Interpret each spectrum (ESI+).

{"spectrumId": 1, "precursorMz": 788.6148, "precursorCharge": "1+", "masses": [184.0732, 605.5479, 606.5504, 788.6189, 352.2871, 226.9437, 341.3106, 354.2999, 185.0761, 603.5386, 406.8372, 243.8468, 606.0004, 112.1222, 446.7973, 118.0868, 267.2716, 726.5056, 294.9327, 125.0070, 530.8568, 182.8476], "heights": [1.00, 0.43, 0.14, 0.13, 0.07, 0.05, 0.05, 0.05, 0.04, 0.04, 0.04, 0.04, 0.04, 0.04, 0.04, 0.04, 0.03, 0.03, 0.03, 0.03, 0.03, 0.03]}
[M+H]+ of PC 36:1, C44H86NO8P (rule-based lipid annotation). RT 795 s.
Fragment ions: m/z 788.6189 precursor; m/z 605.5479 C39H73O4+; m/z 354.2999 C21H40NO3+; m/z 184.0732 C5H15NO4P+

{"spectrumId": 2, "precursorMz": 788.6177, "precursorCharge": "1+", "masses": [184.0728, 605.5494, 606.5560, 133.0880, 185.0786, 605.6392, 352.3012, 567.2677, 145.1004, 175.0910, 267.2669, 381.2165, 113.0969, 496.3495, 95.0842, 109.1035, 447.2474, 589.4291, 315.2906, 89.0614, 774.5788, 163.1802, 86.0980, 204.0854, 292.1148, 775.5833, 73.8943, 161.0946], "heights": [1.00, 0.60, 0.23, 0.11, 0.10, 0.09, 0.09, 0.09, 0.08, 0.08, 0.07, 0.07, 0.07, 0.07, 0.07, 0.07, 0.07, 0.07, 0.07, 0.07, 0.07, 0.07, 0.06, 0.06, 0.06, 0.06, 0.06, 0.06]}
PC 36:1, C44H86NO8P, [M+H]+; phosphatidylcholine by its class-specific fragments. RT 446 s.
Fragment ions: m/z 606.5560 C35H77NO4P+; m/z 605.5494 C39H73O4+; m/z 381.2165 C21H34O4P+; m/z 352.3012 C25H38N+; m/z 315.2906 C19H39O3+; m/z 292.1148 C8H23NO8P+; m/z 267.2669 C18H35O+; m/z 204.0854 C8H14NO5+; m/z 184.0728 C5H15NO4P+; m/z 145.1004 C11H13+; m/z 113.0969 C7H13O+

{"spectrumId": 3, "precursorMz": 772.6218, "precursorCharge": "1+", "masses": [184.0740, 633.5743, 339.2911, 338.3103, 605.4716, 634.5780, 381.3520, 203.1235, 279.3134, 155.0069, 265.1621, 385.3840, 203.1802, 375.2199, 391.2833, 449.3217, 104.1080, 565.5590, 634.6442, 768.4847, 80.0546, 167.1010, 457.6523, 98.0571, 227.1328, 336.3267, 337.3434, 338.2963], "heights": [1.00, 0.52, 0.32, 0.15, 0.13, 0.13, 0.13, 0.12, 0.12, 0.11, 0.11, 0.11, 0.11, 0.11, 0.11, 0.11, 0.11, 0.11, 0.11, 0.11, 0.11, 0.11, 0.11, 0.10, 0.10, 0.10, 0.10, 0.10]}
[M+H]+ of PC O-36:2, C44H86NO7P (rule-based lipid annotation). RT 565 s.
Fragment ions: m/z 565.5590 C37H73O3+; m/z 391.2833 C24H39O4+; m/z 385.3840 C28H49+; m/z 381.3520 C28H45+; m/z 339.2911 C21H39O3+; m/z 336.3267 C22H42NO+; m/z 203.1802 C15H23+; m/z 184.0740 C5H15NO4P+

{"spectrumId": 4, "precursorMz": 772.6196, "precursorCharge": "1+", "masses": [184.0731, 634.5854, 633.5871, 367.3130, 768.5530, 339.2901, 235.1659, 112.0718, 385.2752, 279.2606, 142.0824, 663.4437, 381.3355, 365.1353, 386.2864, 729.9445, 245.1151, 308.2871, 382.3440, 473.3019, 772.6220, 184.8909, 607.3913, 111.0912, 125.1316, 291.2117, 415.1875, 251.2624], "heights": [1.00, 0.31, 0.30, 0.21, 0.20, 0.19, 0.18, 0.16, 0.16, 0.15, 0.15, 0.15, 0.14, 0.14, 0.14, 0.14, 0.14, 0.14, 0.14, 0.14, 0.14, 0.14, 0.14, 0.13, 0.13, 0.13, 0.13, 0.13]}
[M+H]+ of PC O-36:2, C44H86NO7P (rule-based lipid annotation). RT 582 s.
Fragment ions: m/z 772.6220 precursor; m/z 473.3019 C25H46O6P+; m/z 386.2864 C28H36N+; m/z 385.2752 C25H37O3+; m/z 381.3355 C24H45O3+; m/z 339.2901 C21H39O3+; m/z 291.2117 C22H27+; m/z 245.1151 C8H22O6P+; m/z 184.0731 C5H15NO4P+; m/z 125.1316 C9H17+

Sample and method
Organism: Mus musculus
MS platform: maXis
Extract: ethanol-water (9:1)
Method: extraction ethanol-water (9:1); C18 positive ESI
Sex: female
Health: healthy
Genotype: specific pathogen free
Dataset: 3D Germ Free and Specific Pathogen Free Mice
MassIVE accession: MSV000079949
